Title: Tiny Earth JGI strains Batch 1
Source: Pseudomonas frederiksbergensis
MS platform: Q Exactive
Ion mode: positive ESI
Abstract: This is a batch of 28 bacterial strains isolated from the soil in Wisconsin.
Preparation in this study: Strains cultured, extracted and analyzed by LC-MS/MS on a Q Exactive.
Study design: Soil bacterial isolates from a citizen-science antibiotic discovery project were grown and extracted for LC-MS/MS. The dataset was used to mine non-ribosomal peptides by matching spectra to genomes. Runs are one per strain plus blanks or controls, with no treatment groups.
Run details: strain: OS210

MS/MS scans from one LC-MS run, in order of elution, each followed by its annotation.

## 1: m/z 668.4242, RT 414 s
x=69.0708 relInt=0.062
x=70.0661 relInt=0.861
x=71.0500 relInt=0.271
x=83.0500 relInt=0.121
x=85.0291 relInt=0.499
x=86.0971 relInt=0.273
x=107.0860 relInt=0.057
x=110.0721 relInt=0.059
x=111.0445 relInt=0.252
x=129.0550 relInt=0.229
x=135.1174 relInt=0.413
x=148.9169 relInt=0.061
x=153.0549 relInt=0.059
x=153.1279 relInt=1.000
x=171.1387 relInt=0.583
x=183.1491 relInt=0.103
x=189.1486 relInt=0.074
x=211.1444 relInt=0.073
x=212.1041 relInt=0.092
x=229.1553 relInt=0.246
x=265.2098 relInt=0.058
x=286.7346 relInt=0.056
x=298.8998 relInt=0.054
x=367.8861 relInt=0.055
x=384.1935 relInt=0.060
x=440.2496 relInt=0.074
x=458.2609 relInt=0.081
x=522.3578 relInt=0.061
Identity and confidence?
Composition C32H62NO13+; not identified further. Confidence 1.00.
Fragment ions: 458.2609 C19H40NO11+ | 440.2496 C19H38NO10+ | 189.1486 C10H21O3+ | 171.1387 C10H19O2+ | 153.1279 C10H17O+ | 153.0549 C8H9O3+ | 135.1174 C10H15+ | 129.0550 C6H9O3+ | 111.0445 C6H7O2+ | 107.0860 C8H11+ | 85.0291 C4H5O2+ | 83.0500 C5H7O+ | 71.0500 C4H7O+ | 69.0708 C5H9+

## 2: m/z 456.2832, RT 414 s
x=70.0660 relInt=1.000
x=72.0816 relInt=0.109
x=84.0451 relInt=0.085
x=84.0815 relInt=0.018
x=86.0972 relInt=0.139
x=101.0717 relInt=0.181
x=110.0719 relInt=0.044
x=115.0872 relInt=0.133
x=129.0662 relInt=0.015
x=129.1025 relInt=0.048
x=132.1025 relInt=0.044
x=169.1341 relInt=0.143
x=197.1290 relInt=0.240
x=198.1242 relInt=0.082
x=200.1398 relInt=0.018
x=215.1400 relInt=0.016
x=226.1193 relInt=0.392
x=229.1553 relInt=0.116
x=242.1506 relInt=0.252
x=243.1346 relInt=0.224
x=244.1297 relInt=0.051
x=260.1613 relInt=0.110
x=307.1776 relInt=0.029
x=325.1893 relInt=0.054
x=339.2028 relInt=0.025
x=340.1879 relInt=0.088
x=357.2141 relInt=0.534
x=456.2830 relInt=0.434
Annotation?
Ion C21H38N5O6+, likely [M+H]+ of C21H37N5O6; structure open. Confidence 1.00.
Fragment ions: 456.2830 C21H38N5O6+ precursor | 357.2141 C16H29N4O5+ | 340.1879 C16H26N3O5+ | 260.1613 C11H22N3O4+ | 244.1297 C10H18N3O4+ | 243.1346 C11H19N2O4+ | 242.1506 C11H20N3O3+ | 229.1553 C11H21N2O3+ | 226.1193 C10H16N3O3+ | 198.1242 C9H16N3O2+ | 197.1290 C10H17N2O2+ | 169.1341 C9H17N2O+ | 132.1025 C6H14NO2+ | 129.1025 C6H13N2O+ | 115.0872 C5H11N2O+ | 110.0719 C5H8N3+ | 101.0717 C4H9N2O+ | 86.0972 C5H12N+ | 84.0451 C4H6NO+ | 72.0816 C4H10N+ | 70.0660 C4H8N+

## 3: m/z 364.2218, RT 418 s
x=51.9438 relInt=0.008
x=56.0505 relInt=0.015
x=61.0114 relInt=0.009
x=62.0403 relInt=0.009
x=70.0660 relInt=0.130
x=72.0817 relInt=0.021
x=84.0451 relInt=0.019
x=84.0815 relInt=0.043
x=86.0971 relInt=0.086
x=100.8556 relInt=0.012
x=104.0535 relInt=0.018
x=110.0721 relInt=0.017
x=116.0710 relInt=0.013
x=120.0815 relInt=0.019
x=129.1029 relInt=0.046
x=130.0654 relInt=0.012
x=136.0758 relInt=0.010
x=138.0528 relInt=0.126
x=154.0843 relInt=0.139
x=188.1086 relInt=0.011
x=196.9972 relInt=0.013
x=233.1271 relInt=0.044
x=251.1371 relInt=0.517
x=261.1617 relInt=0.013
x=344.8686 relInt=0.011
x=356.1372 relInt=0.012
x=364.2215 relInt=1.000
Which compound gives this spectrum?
Ion C17H31N3NaO4+, likely [M+Na]+ of C17H31N3O4; structure open. Class: Carboxylic acids and derivatives. Confidence 0.96.
Chance of each structure for C17H31N3O4 [M+Na]+: diprotin A, CCC(C)C(N)C(=O)N1CCCC1C(=O)NC(C(=O)O)C(C)CC (0.13) | not listed (0.87)
Fragment ions: 364.2215 C17H31N3NaO4+ precursor | 251.1371 C11H20N2NaO3+ | 233.1271 C11H18N2NaO2+ | 154.0843 C6H13NNaO2+ | 138.0528 C5H9NNaO2+ | 129.1029 C6H13N2O+ | 86.0971 C5H12N+ | 84.0815 C5H10N+ | 72.0817 C4H10N+ | 70.0660 C4H8N+

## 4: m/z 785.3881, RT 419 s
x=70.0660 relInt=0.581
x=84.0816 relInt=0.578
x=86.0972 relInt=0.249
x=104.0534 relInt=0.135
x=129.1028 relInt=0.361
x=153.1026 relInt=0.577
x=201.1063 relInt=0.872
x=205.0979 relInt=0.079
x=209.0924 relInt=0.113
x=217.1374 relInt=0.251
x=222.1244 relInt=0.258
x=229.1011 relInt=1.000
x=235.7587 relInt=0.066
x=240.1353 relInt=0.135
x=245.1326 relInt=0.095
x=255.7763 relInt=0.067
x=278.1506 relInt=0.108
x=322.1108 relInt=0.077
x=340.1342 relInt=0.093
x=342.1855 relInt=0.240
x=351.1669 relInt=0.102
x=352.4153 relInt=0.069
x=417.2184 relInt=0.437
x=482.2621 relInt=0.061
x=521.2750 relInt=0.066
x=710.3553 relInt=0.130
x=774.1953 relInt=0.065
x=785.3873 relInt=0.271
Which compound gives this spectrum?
Ion C34H57N8O11S+, likely [M+H]+ of C34H56N8O11S; structure open. Class: Polypeptides. Confidence 0.92.
Fragment ions: 785.3873 C34H57N8O11S+ precursor | 710.3553 C32H52N7O9S+ | 278.1506 C14H20N3O3+ | 240.1353 C11H18N3O3+ | 222.1244 C11H16N3O2+ | 217.1374 C10H21N2OS+ | 209.0924 C10H13N2O3+ | 153.1026 C8H13N2O+ | 129.1028 C6H13N2O+ | 104.0534 C4H10NS+ | 86.0972 C5H12N+ | 84.0816 C5H10N+ | 70.0660 C4H8N+

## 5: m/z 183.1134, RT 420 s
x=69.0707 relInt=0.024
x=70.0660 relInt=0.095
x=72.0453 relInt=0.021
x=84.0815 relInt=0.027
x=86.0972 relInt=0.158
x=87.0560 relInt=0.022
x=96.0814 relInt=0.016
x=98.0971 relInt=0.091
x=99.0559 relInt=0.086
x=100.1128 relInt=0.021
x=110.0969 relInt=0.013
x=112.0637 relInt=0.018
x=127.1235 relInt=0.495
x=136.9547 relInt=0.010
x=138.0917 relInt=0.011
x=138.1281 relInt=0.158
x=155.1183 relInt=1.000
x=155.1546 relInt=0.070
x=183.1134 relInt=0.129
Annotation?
Composition C9H15N2O2+; not identified further. Class: Carboxylic acids and derivatives. Confidence 0.97.
Chance of each structure for C9H14N2O2 [M+H]+: Cyclo(dehydroala-Leu), C=C1NC(=O)C(CC(C)C)NC1=O (0.22) | Cyclo-(dehydroAla-Ile), C=C1NC(=O)C(C(C)CC)NC1=O (0.04) | not listed (0.74)
Fragment ions: 183.1134 C9H15N2O2+ precursor | 155.1183 C8H15N2O+ | 127.1235 C7H15N2+ | 99.0559 C4H7N2O+ | 98.0971 C6H12N+ | 86.0972 C5H12N+ | 70.0660 C4H8N+

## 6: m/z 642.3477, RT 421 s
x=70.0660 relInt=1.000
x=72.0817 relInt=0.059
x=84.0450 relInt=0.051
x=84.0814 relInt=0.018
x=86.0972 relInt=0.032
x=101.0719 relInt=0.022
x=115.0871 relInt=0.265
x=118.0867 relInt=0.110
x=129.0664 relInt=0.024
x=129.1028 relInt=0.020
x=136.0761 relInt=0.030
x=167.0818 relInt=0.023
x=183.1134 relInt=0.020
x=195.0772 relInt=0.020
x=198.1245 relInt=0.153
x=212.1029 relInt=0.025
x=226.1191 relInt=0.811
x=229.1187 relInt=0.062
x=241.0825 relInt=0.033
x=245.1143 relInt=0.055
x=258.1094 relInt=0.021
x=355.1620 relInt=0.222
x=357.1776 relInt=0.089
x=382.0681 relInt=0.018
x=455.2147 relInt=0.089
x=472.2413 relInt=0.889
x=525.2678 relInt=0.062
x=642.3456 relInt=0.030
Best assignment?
Ion C28H48N7O10+, likely [M+H]+ of C28H47N7O10; structure open. Confidence 0.98.
Fragment ions: 642.3456 C28H48N7O10+ precursor | 525.2678 C23H37N6O8+ | 472.2413 C20H34N5O8+ | 455.2147 C20H31N4O8+ | 245.1143 C10H17N2O5+ | 229.1187 C10H17N2O4+ | 226.1191 C10H16N3O3+ | 198.1245 C9H16N3O2+ | 118.0867 C5H12NO2+ | 115.0871 C5H11N2O+ | 84.0450 C4H6NO+ | 72.0817 C4H10N+ | 70.0660 C4H8N+

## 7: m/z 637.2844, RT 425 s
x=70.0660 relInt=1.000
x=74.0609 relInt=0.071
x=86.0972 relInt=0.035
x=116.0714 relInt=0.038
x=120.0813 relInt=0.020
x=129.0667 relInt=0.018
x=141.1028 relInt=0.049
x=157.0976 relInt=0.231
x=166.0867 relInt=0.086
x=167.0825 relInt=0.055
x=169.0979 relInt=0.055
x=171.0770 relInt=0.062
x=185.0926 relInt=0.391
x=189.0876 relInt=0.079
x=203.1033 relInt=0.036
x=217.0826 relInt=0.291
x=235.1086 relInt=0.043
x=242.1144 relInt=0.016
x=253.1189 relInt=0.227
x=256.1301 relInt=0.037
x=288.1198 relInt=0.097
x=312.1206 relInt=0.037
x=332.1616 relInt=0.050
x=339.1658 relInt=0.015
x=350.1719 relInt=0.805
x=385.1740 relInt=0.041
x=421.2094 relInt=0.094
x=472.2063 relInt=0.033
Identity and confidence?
Ion C28H41N6O11+, likely [M+H]+ of C28H40N6O11; structure open. Class: Polypeptides. Confidence 0.99.
Chance of each structure for C28H40N6O11 [M+H]+: CC(NC(=O)C(CC(=O)O)NC(=O)C(N)C(C)O)C(=O)N1CCCC1C(=O)NC(CO)C(=O)NC(Cc1ccccc1)C(=O)O (in silico) (0.15) | not listed (0.85)
Fragment ions: 385.1740 C16H25N4O7+ | 350.1719 C17H24N3O5+ | 332.1616 C17H22N3O4+ | 288.1198 C11H18N3O6+ | 253.1189 C12H17N2O4+ | 235.1086 C12H15N2O3+ | 217.0826 C8H13N2O5+ | 189.0876 C7H13N2O4+ | 185.0926 C8H13N2O3+ | 171.0770 C7H11N2O3+ | 169.0979 C8H13N2O2+ | 167.0825 C8H11N2O2+ | 166.0867 C9H12NO2+ | 157.0976 C7H13N2O2+ | 141.1028 C7H13N2O+ | 74.0609 C3H8NO+ | 70.0660 C4H8N+

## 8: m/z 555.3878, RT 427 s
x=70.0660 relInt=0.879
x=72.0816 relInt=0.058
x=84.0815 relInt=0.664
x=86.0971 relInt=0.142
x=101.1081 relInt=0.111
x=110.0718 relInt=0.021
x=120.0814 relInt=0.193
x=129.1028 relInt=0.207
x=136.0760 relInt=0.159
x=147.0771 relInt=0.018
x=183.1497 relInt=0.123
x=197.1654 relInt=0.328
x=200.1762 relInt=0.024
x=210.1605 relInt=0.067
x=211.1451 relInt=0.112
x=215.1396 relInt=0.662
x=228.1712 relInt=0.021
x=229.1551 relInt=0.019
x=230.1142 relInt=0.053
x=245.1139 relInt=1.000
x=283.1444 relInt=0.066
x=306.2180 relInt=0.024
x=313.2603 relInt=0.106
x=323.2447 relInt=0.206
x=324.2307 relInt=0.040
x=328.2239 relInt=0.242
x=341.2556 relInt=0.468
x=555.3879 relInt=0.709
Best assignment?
Ion C27H51N6O6+, likely [M+H]+ of C27H50N6O6; structure open. Class: Polypeptides. Confidence 0.95.
Fragment ions: 555.3879 C27H51N6O6+ precursor | 341.2556 C17H33N4O3+ | 328.2239 C16H30N3O4+ | 313.2603 C16H33N4O2+ | 283.1444 C17H19N2O2+ | 245.1139 C10H17N2O5+ | 230.1142 C9H16N3O4+ | 215.1396 C10H19N2O3+ | 211.1451 C11H19N2O2+ | 210.1605 C11H20N3O+ | 197.1654 C11H21N2O+ | 183.1497 C10H19N2O+ | 136.0760 C8H10NO+ | 129.1028 C6H13N2O+ | 120.0814 C8H10N+ | 101.1081 C5H13N2+ | 86.0971 C5H12N+ | 84.0815 C5H10N+ | 72.0816 C4H10N+ | 70.0660 C4H8N+

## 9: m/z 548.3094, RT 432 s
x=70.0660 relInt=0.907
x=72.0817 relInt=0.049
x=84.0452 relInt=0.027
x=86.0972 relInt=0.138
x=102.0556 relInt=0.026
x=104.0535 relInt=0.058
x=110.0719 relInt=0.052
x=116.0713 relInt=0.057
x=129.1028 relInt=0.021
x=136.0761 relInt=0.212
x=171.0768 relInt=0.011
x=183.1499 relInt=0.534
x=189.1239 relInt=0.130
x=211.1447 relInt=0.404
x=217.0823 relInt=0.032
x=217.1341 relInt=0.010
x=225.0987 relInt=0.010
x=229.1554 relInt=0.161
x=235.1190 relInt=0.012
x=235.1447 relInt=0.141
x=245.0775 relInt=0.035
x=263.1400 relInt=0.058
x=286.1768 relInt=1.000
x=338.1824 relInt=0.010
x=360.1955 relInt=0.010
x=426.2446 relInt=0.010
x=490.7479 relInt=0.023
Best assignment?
Composition C27H42N5O7+; not identified further. Class: Polypeptides. Confidence 1.00.
Fragment ions: 286.1768 C13H24N3O4+ | 263.1400 C14H19N2O3+ | 235.1447 C13H19N2O2+ | 229.1554 C11H21N2O3+ | 211.1447 C11H19N2O2+ | 189.1239 C8H17N2O3+ | 183.1499 C10H19N2O+ | 136.0761 C8H10NO+ | 116.0713 C5H10NO2+ | 110.0719 C5H8N3+ | 86.0972 C5H12N+ | 72.0817 C4H10N+ | 70.0660 C4H8N+

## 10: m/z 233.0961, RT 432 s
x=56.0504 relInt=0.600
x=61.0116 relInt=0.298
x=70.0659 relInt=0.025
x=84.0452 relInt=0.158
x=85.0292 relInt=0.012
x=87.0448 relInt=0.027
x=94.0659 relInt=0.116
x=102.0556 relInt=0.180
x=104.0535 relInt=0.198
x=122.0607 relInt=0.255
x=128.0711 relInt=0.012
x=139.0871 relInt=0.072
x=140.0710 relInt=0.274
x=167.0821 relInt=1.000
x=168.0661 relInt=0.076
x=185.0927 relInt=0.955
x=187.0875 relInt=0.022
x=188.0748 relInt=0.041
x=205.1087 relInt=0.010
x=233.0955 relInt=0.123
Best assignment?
Composition C9H17N2O3S+; not identified further. Class: Carboxylic acids and derivatives. Confidence 0.99.
Chance of each structure for C9H16N2O3S [M+H]+: CSCCC(N)C(=O)NC1(C(=O)O)CC1 (0.34) | not listed (0.66)
Fragment ions: 233.0955 C9H17N2O3S+ precursor | 188.0748 C8H14NO2S+ | 185.0927 C8H13N2O3+ | 168.0661 C8H10NO3+ | 167.0821 C8H11N2O2+ | 140.0710 C7H10NO2+ | 139.0871 C7H11N2O+ | 122.0607 C7H8NO+ | 104.0535 C4H10NS+ | 102.0556 C4H8NO2+ | 94.0659 C6H8N+ | 84.0452 C4H6NO+ | 61.0116 C2H5S+ | 56.0504 C3H6N+

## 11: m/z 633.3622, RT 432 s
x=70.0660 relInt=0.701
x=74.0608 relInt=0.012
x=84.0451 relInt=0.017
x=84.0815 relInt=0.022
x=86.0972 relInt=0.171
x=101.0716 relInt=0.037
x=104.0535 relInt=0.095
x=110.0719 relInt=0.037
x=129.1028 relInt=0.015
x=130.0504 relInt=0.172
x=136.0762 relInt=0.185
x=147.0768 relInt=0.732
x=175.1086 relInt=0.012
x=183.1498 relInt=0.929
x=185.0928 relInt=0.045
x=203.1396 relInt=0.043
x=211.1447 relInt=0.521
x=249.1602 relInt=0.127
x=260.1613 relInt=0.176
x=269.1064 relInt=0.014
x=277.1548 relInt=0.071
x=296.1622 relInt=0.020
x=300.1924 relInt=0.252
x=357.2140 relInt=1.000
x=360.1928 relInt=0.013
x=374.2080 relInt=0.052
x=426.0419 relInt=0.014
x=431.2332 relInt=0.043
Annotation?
Ion C31H49N6O8+, likely [M+H]+ of C31H48N6O8; structure open. Class: Polypeptides. Confidence 0.95.
Fragment ions: 374.2080 C20H28N3O4+ | 357.2140 C16H29N4O5+ | 300.1924 C14H26N3O4+ | 277.1548 C15H21N2O3+ | 260.1613 C11H22N3O4+ | 249.1602 C14H21N2O2+ | 211.1447 C11H19N2O2+ | 203.1396 C9H19N2O3+ | 185.0928 C8H13N2O3+ | 183.1498 C10H19N2O+ | 147.0768 C5H11N2O3+ | 136.0762 C8H10NO+ | 130.0504 C5H8NO3+ | 86.0972 C5H12N+ | 70.0660 C4H8N+

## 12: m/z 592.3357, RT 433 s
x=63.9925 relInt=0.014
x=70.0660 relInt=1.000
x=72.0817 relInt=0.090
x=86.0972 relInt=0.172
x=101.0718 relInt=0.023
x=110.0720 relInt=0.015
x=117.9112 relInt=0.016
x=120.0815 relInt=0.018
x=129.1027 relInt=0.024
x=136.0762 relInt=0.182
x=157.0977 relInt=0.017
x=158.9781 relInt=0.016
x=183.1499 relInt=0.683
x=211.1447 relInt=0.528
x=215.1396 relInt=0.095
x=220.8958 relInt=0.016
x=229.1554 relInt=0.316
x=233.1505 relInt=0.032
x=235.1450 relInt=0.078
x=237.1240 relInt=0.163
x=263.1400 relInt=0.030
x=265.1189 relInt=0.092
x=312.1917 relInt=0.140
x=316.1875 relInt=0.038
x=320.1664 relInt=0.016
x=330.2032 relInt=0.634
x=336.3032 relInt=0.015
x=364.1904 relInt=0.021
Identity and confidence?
Ion C29H46N5O8+, likely [M+H]+ of C29H45N5O8; structure open. Confidence 0.97.
Fragment ions: 330.2032 C15H28N3O5+ | 265.1189 C13H17N2O4+ | 237.1240 C12H17N2O3+ | 235.1450 C13H19N2O2+ | 229.1554 C11H21N2O3+ | 215.1396 C10H19N2O3+ | 211.1447 C11H19N2O2+ | 183.1499 C10H19N2O+ | 136.0762 C8H10NO+ | 86.0972 C5H12N+ | 72.0817 C4H10N+ | 70.0660 C4H8N+

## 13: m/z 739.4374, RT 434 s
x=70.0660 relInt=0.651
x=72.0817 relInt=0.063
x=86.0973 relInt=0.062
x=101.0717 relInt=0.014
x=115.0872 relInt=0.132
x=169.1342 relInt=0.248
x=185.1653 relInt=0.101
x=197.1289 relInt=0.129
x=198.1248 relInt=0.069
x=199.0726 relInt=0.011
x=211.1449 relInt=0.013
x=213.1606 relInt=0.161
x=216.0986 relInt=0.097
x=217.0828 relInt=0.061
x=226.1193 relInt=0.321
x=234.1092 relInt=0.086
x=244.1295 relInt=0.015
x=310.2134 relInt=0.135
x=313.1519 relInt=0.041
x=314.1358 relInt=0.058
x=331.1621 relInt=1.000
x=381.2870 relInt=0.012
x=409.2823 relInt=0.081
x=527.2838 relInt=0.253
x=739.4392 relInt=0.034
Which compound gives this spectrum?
Ion C34H59N8O10+, likely [M+H]+ of C34H58N8O10; structure open. Confidence 0.96.
Fragment ions: 739.4392 C34H59N8O10+ precursor | 527.2838 C23H39N6O8+ | 314.1358 C13H20N3O6+ | 313.1519 C13H21N4O5+ | 310.2134 C16H28N3O3+ | 234.1092 C8H16N3O5+ | 226.1193 C10H16N3O3+ | 217.0828 C8H13N2O5+ | 216.0986 C8H14N3O4+ | 213.1606 C11H21N2O2+ | 198.1248 C9H16N3O2+ | 197.1289 C10H17N2O2+ | 185.1653 C10H21N2O+ | 169.1342 C9H17N2O+ | 115.0872 C5H11N2O+ | 86.0973 C5H12N+ | 72.0817 C4H10N+ | 70.0660 C4H8N+

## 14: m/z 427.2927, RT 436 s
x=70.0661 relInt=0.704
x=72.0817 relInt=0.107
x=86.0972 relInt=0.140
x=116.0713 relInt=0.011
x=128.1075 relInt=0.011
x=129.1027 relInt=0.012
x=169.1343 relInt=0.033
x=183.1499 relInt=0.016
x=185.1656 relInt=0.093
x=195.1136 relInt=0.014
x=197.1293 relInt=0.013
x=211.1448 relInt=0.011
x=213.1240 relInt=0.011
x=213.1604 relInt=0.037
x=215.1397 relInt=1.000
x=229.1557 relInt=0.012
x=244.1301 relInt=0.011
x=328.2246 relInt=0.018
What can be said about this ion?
Ion C21H39N4O5+, likely [M+H]+ of C21H38N4O5; structure open. Confidence 1.00.
Chance of each structure for C21H38N4O5 [M+H]+: CC(C)CC(NC(=O)C(N)C(C)C)C(=O)N1CCCC1C(=O)NC(C(=O)O)C(C)C (0.15) | CCC(C)C(NC(=O)C(N)C(C)C)C(=O)N1CCCC1C(=O)NC(C(=O)O)C(C)C (in silico) (0.07) | not listed (0.78)
Fragment ions: 215.1397 C10H19N2O3+ | 185.1656 C10H21N2O+ | 86.0972 C5H12N+ | 72.0817 C4H10N+ | 70.0661 C4H8N+

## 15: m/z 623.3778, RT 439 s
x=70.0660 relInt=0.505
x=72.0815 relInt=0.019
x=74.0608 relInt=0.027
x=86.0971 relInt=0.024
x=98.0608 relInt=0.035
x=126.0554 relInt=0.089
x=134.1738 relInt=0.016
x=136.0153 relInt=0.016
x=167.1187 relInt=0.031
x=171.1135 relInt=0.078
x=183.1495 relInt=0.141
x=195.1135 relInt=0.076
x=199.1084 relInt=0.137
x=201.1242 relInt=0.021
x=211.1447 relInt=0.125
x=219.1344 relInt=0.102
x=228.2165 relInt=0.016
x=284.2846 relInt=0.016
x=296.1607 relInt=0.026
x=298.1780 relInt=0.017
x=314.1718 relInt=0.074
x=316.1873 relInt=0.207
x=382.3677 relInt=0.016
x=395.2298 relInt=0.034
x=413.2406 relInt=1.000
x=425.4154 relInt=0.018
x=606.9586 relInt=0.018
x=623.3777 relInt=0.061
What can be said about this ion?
Ion C30H51N6O8+, likely [M+H]+ of C30H50N6O8; structure open. Class: Polypeptides. Confidence 0.97.
Chance of each structure for C30H50N6O8 [M+H]+: CCC(C)C(NC(=O)C1CCCN1)C(=O)N1CCCC1C(=O)N1CCCC1C(=O)NC(C(=O)NC(C(=O)O)C(C)C)C(C)O (in silico) (0.18) | not listed (0.82)
Fragment ions: 623.3777 C30H51N6O8+ precursor | 413.2406 C19H33N4O6+ | 316.1873 C14H26N3O5+ | 314.1718 C14H24N3O5+ | 219.1344 C9H19N2O4+ | 211.1447 C11H19N2O2+ | 199.1084 C9H15N2O3+ | 195.1135 C10H15N2O2+ | 183.1495 C10H19N2O+ | 171.1135 C8H15N2O2+ | 126.0554 C6H8NO2+ | 70.0660 C4H8N+

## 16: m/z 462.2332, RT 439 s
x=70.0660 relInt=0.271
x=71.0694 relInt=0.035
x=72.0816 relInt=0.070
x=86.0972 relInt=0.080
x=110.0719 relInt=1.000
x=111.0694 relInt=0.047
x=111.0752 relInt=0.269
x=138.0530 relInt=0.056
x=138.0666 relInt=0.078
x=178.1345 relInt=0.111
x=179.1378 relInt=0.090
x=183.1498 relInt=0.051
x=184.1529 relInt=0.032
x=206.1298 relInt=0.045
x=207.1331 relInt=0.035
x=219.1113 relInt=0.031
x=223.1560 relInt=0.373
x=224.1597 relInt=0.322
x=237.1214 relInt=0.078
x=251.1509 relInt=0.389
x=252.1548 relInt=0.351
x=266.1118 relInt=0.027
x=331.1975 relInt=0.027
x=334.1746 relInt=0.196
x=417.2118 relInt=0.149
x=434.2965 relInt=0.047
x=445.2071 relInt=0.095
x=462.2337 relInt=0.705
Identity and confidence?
Ion C20H33N5NaO6+, likely [M+Na]+ of C20H33N5O6; structure open. Confidence 0.92.
Fragment ions: 462.2337 C20H33N5NaO6+ precursor | 445.2071 C20H30N4NaO6+ | 417.2118 C19H30N4NaO5+ | 334.1746 C15H25N3NaO4+ | 251.1509 C12H19N4O2+ | 237.1214 C10H18N2NaO3+ | 223.1560 C11H19N4O+ | 206.1298 C11H16N3O+ | 183.1498 C10H19N2O+ | 178.1345 C10H16N3+ | 138.0666 C6H8N3O+ | 138.0530 C5H9NNaO2+ | 110.0719 C5H8N3+ | 86.0972 C5H12N+ | 72.0816 C4H10N+ | 70.0660 C4H8N+

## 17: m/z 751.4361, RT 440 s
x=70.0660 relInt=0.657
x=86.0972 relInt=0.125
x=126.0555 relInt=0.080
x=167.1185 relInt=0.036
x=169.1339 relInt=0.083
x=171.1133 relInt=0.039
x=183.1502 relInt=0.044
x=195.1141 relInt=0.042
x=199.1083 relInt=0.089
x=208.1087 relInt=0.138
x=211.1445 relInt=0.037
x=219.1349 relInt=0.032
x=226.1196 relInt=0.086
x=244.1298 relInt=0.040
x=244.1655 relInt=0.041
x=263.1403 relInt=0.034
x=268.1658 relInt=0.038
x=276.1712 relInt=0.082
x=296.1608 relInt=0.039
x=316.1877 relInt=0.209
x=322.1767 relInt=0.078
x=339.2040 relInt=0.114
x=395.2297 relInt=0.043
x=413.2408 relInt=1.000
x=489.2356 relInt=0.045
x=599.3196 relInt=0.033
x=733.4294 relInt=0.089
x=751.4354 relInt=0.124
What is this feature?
Ion C35H59N8O10+, likely [M+H]+ of C35H58N8O10; structure open. Class: Polypeptides. Confidence 0.92.
Fragment ions: 751.4354 C35H59N8O10+ precursor | 489.2356 C24H33N4O7+ | 339.2040 C16H27N4O4+ | 322.1767 C16H24N3O4+ | 316.1877 C14H26N3O5+ | 276.1712 C15H22N3O2+ | 244.1298 C10H18N3O4+ | 226.1196 C10H16N3O3+ | 208.1087 C10H14N3O2+ | 199.1083 C9H15N2O3+ | 195.1141 C10H15N2O2+ | 183.1502 C10H19N2O+ | 169.1339 C9H17N2O+ | 126.0555 C6H8NO2+ | 86.0972 C5H12N+ | 70.0660 C4H8N+

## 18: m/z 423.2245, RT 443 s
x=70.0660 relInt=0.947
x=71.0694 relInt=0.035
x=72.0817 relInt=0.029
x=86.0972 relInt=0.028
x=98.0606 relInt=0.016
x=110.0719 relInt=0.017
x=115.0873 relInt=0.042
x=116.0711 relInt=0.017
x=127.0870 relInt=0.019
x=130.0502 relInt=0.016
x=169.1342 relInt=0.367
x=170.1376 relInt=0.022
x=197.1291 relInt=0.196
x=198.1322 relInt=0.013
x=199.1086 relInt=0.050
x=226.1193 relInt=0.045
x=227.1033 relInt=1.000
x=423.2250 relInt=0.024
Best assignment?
Composition C20H31N4O6+; not identified further. Confidence 0.95.
Fragment ions: 423.2250 C20H31N4O6+ precursor | 227.1033 C10H15N2O4+ | 226.1193 C10H16N3O3+ | 199.1086 C9H15N2O3+ | 197.1291 C10H17N2O2+ | 169.1342 C9H17N2O+ | 115.0873 C5H11N2O+ | 70.0660 C4H8N+

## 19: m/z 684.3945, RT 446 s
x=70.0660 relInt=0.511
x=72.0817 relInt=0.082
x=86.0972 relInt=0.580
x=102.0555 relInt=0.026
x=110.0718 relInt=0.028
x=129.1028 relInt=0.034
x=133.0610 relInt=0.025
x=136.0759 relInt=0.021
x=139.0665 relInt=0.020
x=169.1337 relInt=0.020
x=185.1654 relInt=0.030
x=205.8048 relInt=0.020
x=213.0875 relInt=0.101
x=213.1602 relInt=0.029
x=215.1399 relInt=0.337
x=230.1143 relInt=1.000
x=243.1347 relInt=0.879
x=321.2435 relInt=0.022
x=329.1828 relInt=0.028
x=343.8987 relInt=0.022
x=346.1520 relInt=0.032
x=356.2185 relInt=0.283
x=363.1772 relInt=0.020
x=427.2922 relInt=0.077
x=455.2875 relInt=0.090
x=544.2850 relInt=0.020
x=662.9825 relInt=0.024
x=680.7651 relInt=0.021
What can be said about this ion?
Ion C31H54N7O10+, likely [M+H]+ of C31H53N7O10; structure open. Confidence 0.98.
Fragment ions: 356.2185 C17H30N3O5+ | 243.1347 C11H19N2O4+ | 230.1143 C9H16N3O4+ | 215.1399 C10H19N2O3+ | 213.0875 C9H13N2O4+ | 86.0972 C5H12N+ | 72.0817 C4H10N+ | 70.0660 C4H8N+

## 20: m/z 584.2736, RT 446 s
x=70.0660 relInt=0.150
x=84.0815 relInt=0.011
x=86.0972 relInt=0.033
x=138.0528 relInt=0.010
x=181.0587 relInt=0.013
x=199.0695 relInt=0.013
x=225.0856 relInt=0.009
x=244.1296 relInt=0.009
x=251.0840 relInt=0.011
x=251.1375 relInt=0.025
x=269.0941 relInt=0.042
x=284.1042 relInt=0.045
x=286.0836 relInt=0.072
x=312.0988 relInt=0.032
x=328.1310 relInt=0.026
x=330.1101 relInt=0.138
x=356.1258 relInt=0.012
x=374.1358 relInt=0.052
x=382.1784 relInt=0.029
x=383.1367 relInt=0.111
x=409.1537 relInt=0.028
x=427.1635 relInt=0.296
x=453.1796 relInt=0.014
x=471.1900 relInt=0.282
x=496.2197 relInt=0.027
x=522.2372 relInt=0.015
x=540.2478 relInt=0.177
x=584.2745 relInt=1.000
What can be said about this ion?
Ion C24H43N5NaO8S+, likely [M+Na]+ of C24H43N5O8S; structure open. Confidence 0.97.
Fragment ions: 584.2745 C24H43N5NaO8S+ precursor | 540.2478 C22H39N5NaO7S+ | 522.2372 C22H37N5NaO6S+ | 471.1900 C18H32N4NaO7S+ | 453.1796 C18H30N4NaO6S+ | 427.1635 C16H28N4NaO6S+ | 409.1537 C16H26N4NaO5S+ | 383.1367 C14H24N4NaO5S+ | 374.1358 C10H24N5O8S+ | 330.1101 C11H21N3NaO5S+ | 328.1310 C12H23N3NaO4S+ | 251.1375 C11H20N2NaO3+ | 199.0695 C6H12N2NaO4+ | 181.0587 C6H10N2NaO3+ | 86.0972 C5H12N+ | 70.0660 C4H8N+

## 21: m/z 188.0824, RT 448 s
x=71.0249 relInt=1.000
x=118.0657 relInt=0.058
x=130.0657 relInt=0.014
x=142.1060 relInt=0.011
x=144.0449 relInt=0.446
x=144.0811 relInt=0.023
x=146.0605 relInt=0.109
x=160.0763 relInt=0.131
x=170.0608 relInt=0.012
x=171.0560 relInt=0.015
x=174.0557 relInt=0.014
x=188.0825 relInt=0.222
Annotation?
Ion C10H10N3O+, likely [M+H]+ of C10H9N3O; structure open. Class: Indoles and derivatives. Confidence 0.96.
Chance of each structure for C10H9N3O [M+H]+: N-(aminomethylidene)-1H-indole-2-carboxamide, NC=NC(=O)c1cc2ccccc2[nH]1 (0.13) | NN=CC(=O)c1c[nH]c2ccccc12 (in silico) (0.09) | N-(methylideneamino)-1H-indole-2-carboxamide, C=NNC(=O)c1cc2ccccc2[nH]1 (0.07) | N=C(N)C(=O)c1c[nH]c2ccccc12 (in silico) (0.06) | not listed (0.65)
Fragment ions: 188.0825 C10H10N3O+ precursor | 146.0605 C9H8NO+ | 144.0449 C9H6NO+ | 118.0657 C8H8N+ | 71.0249 C2H3N2O+

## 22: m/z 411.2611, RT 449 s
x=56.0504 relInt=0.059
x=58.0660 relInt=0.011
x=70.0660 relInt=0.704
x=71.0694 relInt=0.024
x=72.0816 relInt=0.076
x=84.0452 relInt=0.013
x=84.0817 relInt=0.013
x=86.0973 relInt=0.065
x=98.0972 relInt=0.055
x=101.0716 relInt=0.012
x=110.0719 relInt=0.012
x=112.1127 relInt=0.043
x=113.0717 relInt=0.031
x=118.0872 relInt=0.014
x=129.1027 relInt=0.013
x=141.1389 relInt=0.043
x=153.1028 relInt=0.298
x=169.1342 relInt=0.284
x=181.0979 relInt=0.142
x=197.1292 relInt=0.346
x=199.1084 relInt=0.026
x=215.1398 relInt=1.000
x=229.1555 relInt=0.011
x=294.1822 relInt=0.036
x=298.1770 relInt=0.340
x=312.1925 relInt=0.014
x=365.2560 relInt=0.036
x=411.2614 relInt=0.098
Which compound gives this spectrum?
Ion C20H35N4O5+, likely [M+H]+ of C20H34N4O5; structure open. Class: Polypeptides. Confidence 0.98.
Fragment ions: 411.2614 C20H35N4O5+ precursor | 298.1770 C14H24N3O4+ | 215.1398 C10H19N2O3+ | 197.1292 C10H17N2O2+ | 181.0979 C9H13N2O2+ | 169.1342 C9H17N2O+ | 153.1028 C8H13N2O+ | 141.1389 C8H17N2+ | 112.1127 C7H14N+ | 98.0972 C6H12N+ | 86.0973 C5H12N+ | 72.0816 C4H10N+ | 70.0660 C4H8N+ | 56.0504 C3H6N+
